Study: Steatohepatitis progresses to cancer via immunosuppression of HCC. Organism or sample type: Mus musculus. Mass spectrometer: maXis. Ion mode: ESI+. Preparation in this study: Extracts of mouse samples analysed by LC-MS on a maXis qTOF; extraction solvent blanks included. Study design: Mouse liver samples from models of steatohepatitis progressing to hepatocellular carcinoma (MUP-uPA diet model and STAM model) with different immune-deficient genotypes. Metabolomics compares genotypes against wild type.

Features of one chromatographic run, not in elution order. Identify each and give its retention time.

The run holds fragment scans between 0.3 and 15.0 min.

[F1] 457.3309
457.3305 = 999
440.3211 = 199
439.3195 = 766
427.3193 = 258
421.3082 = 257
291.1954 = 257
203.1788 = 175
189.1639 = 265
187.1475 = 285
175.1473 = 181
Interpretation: Ion formula C29H45O4+; adduct and structure open. (p = 1.00). RT = 5.7 min.
Peak formulas, by exact mass: 175.1473 = C13H19+; 187.1475 = C14H19+; 189.1639 = C14H21+; 203.1788 = C15H23+; 291.1954 = C18H27O3+ (loss of C11H18O); 421.3082 = C29H41O2+ (loss of 2 H2O); 427.3193 = C28H43O3+ (loss of CH2O); 439.3195 = C29H43O3+ (loss of H2O); 457.3305 = precursor

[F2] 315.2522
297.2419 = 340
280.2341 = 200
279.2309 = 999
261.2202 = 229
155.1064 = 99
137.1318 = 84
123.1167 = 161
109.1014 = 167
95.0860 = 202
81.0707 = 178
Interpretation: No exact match. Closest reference: 1beta,3alpha,7alpha-Trihydroxy-5beta-cholan-24-oic Acid, CC(CCC(=O)O)C1CCC2C3C(O)CC4CC(O)CC(O)C4(C)C3CCC12C ([M+H-H2O]+ 391.2843), shifted by -76.0313 (-C6H4). 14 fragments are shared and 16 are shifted. Ion formula C18H35O4+. The formula is firmer than the structure. RT = 6.1 min.
Peak formulas, by exact mass: 81.0707 = C6H9+; 95.0860 = C7H11+; 109.1014 = C8H13+; 123.1167 = C9H15+ (loss of C9H20O4); 137.1318 = C10H17+ (loss of C8H18O4); 261.2202 = C18H29O+ (loss of 3 H2O); 279.2309 = C18H31O2+ (loss of 2 H2O); 297.2419 = C18H33O3+ (loss of H2O)

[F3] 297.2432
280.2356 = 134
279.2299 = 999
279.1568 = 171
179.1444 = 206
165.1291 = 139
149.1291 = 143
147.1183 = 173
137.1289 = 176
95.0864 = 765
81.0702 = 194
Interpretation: Ion formula C18H33O3+; adduct and structure open. (p = 0.98). RT = 5.5 min.
Peak formulas, by exact mass: 81.0702 = C6H9+; 95.0864 = C7H11+; 279.2299 = C18H31O2+ (loss of H2O)

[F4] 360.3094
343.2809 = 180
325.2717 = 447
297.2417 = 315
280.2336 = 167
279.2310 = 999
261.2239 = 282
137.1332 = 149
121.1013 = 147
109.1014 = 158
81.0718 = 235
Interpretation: Likely formula C20H38O4 ([M+NH4]+, ion C20H42NO4+). Likely class: Fatty Acyls. (p = 0.91). RT = 7.9 min.
Peak formulas, by exact mass: 109.1014 = C8H13+; 121.1013 = C9H13+; 137.1332 = C10H17+; 279.2310 = C18H31O2+ (loss of C2H11NO2); 297.2417 = C18H33O3+ (loss of C2H9NO); 325.2717 = C20H37O3+ (loss of H2O + NH3)

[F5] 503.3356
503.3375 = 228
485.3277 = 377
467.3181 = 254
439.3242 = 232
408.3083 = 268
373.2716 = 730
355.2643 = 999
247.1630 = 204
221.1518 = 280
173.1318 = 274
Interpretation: Ion formula C30H47O6+; adduct and structure open. (p = 1.00). RT = 4.9 min.
Peak formulas, by exact mass: 173.1318 = C13H17+; 355.2643 = C24H35O2+ (loss of C6H12O4); 373.2716 = C24H37O3+ (loss of C6H10O3); 467.3181 = C30H43O4+ (loss of 2 H2O); 485.3277 = C30H45O5+ (loss of H2O); 503.3375 = precursor

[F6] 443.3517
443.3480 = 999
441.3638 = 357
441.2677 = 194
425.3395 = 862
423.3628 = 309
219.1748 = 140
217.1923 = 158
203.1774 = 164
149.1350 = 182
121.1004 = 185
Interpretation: Ion formula C29H47O3+; adduct and structure open. (p = 0.99). RT = 7.6 min.
Peak formulas, by exact mass: 121.1004 = C9H13+; 219.1748 = C15H23O+; 425.3395 = C29H45O2+ (loss of H2O); 443.3480 = precursor

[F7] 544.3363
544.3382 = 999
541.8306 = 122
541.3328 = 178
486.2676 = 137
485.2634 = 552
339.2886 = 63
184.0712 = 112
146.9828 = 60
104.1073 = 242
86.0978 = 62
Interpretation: Likely formula C26H52NO7P ([M+Na]+, ion C26H52NNaO7P+). Likely class: Glycerophospholipids. (p = 0.96). RT = 7.8 min.
Peak formulas, by exact mass: 104.1073 = C5H14NO+; 485.2634 = C23H43NaO7P+ (loss of C3H9N); 544.3382 = precursor

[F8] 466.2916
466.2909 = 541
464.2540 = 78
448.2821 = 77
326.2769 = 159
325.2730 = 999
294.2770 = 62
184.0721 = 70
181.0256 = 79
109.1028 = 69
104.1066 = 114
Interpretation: Ion formula C22H45NO7P+; adduct and structure open. Likely class: Glycerophospholipids. (p = 1.00). RT = 7.3 min.
Peak formulas, by exact mass: 104.1066 = C5H14NO+; 181.0256 = C5H10O5P+; 184.0721 = C5H15NO4P+; 294.2770 = C19H36NO+ (loss of C3H9O6P); 325.2730 = C20H37O3+ (loss of C2H8NO4P); 448.2821 = C22H43NO6P+ (loss of H2O); 466.2909 = precursor

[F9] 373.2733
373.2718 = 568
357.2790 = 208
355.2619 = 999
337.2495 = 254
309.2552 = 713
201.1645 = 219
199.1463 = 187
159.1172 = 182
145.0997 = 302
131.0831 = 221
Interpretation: Ion formula C24H37O3+; adduct and structure open. Likely class: Steroids and steroid derivatives. (p = 0.99). RT = 6.3 min.
Peak formulas, by exact mass: 159.1172 = C12H15+; 201.1645 = C15H21+ (loss of C9H16O3); 309.2552 = C23H33+ (loss of CH2O2 + H2O); 355.2619 = C24H35O2+ (loss of H2O); 373.2718 = precursor

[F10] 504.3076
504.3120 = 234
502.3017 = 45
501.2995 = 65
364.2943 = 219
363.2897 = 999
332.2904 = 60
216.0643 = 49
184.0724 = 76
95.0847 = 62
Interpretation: Ion formula C25H47NO7P+; adduct and structure open. Likely class: Glycerophospholipids. (p = 1.00). RT = 7.4 min.
Peak formulas, by exact mass: 95.0847 = C7H11+; 184.0724 = C5H15NO4P+; 363.2897 = C23H39O3+ (loss of C2H8NO4P); 504.3120 = precursor

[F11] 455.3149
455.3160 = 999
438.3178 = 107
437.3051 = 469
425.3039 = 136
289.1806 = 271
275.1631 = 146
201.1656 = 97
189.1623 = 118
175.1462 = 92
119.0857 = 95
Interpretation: Ion formula C29H43O4+; adduct and structure open. (p = 1.00). RT = 6.2 min.
Peak formulas, by exact mass: 119.0857 = C9H11+; 189.1623 = C14H21+; 275.1631 = C17H23O3+ (loss of C12H20O); 289.1806 = C18H25O3+ (loss of C11H18O); 425.3039 = C28H41O3+ (loss of CH2O); 437.3051 = C29H41O3+ (loss of H2O); 455.3160 = precursor

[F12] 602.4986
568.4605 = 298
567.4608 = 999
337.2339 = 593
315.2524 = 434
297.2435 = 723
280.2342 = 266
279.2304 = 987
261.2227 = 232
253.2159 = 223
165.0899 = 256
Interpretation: Likely formula C34H64O7 ([M+NH4]+, ion C34H68NO7+). (p = 0.95). RT = 8.8 min.
Peak formulas, by exact mass: 165.0899 = C10H13O2+; 253.2159 = C16H29O2+; 261.2227 = C18H29O+; 279.2304 = C18H31O2+; 297.2435 = C18H33O3+; 315.2524 = C18H35O4+; 567.4608 = C34H63O6+ (loss of H2O + NH3)

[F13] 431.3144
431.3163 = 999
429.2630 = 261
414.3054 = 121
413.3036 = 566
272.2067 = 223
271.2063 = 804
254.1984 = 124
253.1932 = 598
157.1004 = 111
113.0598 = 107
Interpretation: Likely formula C27H42O4 ([M+H]+, ion C27H43O4+). Likely class: Steroids and steroid derivatives. (p = 0.93). RT = 7.7 min.
Peak formulas, by exact mass: 113.0598 = C6H9O2+; 157.1004 = C12H13+; 253.1932 = C19H25+ (loss of C8H18O4); 271.2063 = C19H27O+ (loss of C8H16O3); 413.3036 = C27H41O3+ (loss of H2O); 431.3163 = precursor

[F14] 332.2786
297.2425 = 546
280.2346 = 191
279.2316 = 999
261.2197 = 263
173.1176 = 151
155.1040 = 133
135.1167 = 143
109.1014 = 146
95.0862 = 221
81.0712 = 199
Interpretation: Likely formula C18H34O4 ([M+NH4]+, ion C18H38NO4+). (p = 0.97). RT = 6.2 min.
Peak formulas, by exact mass: 95.0862 = C7H11+; 109.1014 = C8H13+; 135.1167 = C10H15+ (loss of C8H23NO4); 173.1176 = C9H17O3+ (loss of C9H21NO); 261.2197 = C18H29O+ (loss of H9NO3); 279.2316 = C18H31O2+ (loss of 2 H2O + NH3); 297.2425 = C18H33O3+ (loss of H2O + NH3)

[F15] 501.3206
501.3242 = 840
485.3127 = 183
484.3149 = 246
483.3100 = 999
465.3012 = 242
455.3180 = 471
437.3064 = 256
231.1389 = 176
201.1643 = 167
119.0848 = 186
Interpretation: Ion formula C30H45O6+; adduct and structure open. (p = 1.00). RT = 6.2 min.
Peak formulas, by exact mass: 119.0848 = C9H11+; 201.1643 = C15H21+; 231.1389 = C15H19O2+; 437.3064 = C29H41O3+ (loss of CH2O2 + H2O); 455.3180 = C29H43O4+ (loss of CH2O2); 465.3012 = C30H41O4+ (loss of 2 H2O); 483.3100 = C30H43O5+ (loss of H2O); 501.3242 = precursor

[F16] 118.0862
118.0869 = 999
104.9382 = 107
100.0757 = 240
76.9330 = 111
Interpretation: Ion formula C5H12NO2+; adduct and structure open. (p = 0.99). RT = 8.7 min.
Peak formulas, by exact mass: 100.0757 = C5H10NO+ (loss of H2O); 118.0869 = precursor

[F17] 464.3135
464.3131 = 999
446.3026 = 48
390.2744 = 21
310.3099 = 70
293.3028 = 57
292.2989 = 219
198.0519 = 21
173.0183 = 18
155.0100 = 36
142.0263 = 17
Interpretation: Likely formula C23H46NO6P ([M+H]+, ion C23H47NO6P+). Likely class: Glycerophospholipids. (p = 0.97). RT = 7.9 min.
Peak formulas, by exact mass: 142.0263 = C2H9NO4P+; 155.0100 = C3H8O5P+; 198.0519 = C5H13NO5P+; 292.2989 = C20H38N+ (loss of C3H9O6P); 310.3099 = C20H40NO+ (loss of C3H7O5P); 390.2744 = C20H41NO4P+ (loss of C3H6O2); 446.3026 = C23H45NO5P+ (loss of H2O); 464.3131 = precursor
Candidates for C23H46NO6P [M+H]+, with the chance of each: CCCCCC=CCC=CCCCCCCCCNCCOP(=O)(O)OCC(O)CO (in silico): 14%; none of these: 86%

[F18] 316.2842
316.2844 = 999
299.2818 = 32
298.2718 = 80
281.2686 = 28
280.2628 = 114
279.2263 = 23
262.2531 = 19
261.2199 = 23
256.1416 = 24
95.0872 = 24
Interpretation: Ion formula C18H38NO3+; adduct and structure open. (p = 0.97). RT = 6.3 min.
Peak formulas, by exact mass: 262.2531 = C18H32N+ (loss of 3 H2O); 280.2628 = C18H34NO+ (loss of 2 H2O); 298.2718 = C18H36NO2+ (loss of H2O); 316.2844 = precursor

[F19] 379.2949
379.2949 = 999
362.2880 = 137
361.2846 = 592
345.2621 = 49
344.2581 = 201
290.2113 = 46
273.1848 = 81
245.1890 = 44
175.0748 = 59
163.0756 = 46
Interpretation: Likely formula C22H38N2O3 ([M+H]+, ion C22H39N2O3+). (p = 0.80). RT = 5.1 min.
Peak formulas, by exact mass: 163.0756 = C10H11O2+; 175.0748 = C11H11O2+; 245.1890 = C17H25O+ (loss of C5H14N2O2); 290.2113 = C18H28NO2+ (loss of C4H11NO); 344.2581 = C22H34NO2+ (loss of H2O + NH3); 361.2846 = C22H37N2O2+ (loss of H2O); 379.2949 = precursor

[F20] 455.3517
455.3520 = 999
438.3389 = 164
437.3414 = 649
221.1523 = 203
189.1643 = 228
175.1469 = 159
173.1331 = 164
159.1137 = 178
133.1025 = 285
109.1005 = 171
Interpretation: Ion formula C30H47O3+; adduct and structure open. (p = 0.99). RT = 6.6 min.
Peak formulas, by exact mass: 109.1005 = C8H13+; 173.1331 = C13H17+; 175.1469 = C13H19+; 189.1643 = C14H21+; 221.1523 = C14H21O2+; 437.3414 = C30H45O2+ (loss of H2O); 455.3520 = precursor

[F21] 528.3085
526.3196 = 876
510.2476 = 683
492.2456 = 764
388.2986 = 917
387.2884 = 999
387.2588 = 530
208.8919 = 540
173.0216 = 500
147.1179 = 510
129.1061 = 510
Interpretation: Lipid: LPE 22:5 (C27H46NO7P, [M+H]+). RT = 7.5 min.
Peak formulas, by exact mass: 173.0216 = C3H10O6P+; 387.2884 = C25H39O3+ (loss of C2H8NO4P); 388.2986 = C21H43NO3P+ (loss of C6H4O4)

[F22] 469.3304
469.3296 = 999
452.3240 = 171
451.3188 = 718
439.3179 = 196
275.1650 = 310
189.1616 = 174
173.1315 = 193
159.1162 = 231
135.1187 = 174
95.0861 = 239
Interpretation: Ion formula C30H45O4+; adduct and structure open. (p = 1.00). RT = 6.2 min.
Peak formulas, by exact mass: 95.0861 = C7H11+; 159.1162 = C12H15+; 173.1315 = C13H17+; 275.1650 = C17H23O3+ (loss of C13H22O); 439.3179 = C29H43O3+ (loss of CH2O); 451.3188 = C30H43O3+ (loss of H2O); 469.3296 = precursor

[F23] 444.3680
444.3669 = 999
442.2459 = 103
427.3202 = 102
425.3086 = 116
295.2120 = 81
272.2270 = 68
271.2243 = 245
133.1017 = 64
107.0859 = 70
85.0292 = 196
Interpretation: Level 3: CAR 18:0;O | C25H49NO5 | [M+H]+. RT = 6.5 min.
Peak formulas, by exact mass: 85.0292 = C4H5O2+; 107.0859 = C8H11+; 133.1017 = C10H13+; 444.3669 = precursor

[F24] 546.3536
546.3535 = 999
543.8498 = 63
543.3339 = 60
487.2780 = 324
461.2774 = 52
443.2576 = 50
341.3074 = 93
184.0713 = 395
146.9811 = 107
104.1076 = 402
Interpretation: Ion formula C26H54NNaO7P+; adduct and structure open. Likely class: Glycerophospholipids. (p = 1.00). RT = 8.5 min.
Peak formulas, by exact mass: 104.1076 = C5H14NO+; 146.9811 = C2H5NaO4P+; 341.3074 = C24H39N+•; 487.2780 = C23H45NaO7P+ (loss of C3H9N); 546.3535 = precursor

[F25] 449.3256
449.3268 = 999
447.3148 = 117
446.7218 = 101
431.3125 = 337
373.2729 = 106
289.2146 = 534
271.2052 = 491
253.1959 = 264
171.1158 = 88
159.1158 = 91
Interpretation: Likely formula C27H44O5 ([M+H]+, ion C27H45O5+). Likely class: Steroids and steroid derivatives. (p = 0.92). RT = 6.4 min.
Peak formulas, by exact mass: 159.1158 = C12H15+; 171.1158 = C13H15+; 271.2052 = C19H27O+ (loss of C8H18O4); 289.2146 = C19H29O2+ (loss of C8H16O3); 373.2729 = C24H37O3+ (loss of C3H8O2); 431.3125 = C27H43O4+ (loss of H2O); 449.3268 = precursor

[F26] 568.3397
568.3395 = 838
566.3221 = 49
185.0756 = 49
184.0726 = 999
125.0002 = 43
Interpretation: Ion formula C30H51NO7P+; adduct and structure open. Likely class: Glycerophospholipids. (p = 0.99). RT = 7.2 min.
Peak formulas, by exact mass: 125.0002 = C2H6O4P+; 184.0726 = C5H15NO4P+; 568.3395 = precursor

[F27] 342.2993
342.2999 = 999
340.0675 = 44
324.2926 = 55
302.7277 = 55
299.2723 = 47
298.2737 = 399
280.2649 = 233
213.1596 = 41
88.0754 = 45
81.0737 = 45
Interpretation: Ion formula C20H40NO3+; adduct and structure open. (p = 0.99). RT = 6.8 min.
Peak formulas, by exact mass: 88.0754 = C4H10NO+; 280.2649 = C18H34NO+ (loss of C2H6O2); 298.2737 = C18H36NO2+ (loss of C2H4O); 342.2999 = precursor
Candidates for C20H39NO3 [M+H]+, with the chance of each: CCCCCCC=CCCCC(CCC(C(=O)O)C(C)O)CNC: 31%; 4-(2-aminoethyl)-2-(1-hydroxyethyl)hexadec-9-enoic acid, CCCCCCC=CCCCCC(CCN)CC(C(=O)O)C(C)O: 17%; 2-amino-14-hydroxyicos-6-enoic acid, CCCCCCC(O)CCCCCCC=CCCCC(N)C(=O)O: 3%; none of these: 49%

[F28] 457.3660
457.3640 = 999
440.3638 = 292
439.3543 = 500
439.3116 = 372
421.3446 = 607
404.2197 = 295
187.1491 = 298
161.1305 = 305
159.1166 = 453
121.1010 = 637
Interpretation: Ion formula C30H49O3+; adduct and structure open. (p = 0.99). RT = 5.5 min.
Peak formulas, by exact mass: 121.1010 = C9H13+; 159.1166 = C12H15+; 187.1491 = C14H19+; 421.3446 = C30H45O+ (loss of 2 H2O); 439.3543 = C30H47O2+ (loss of H2O); 440.3638 = C30H48O2+•; 457.3640 = precursor
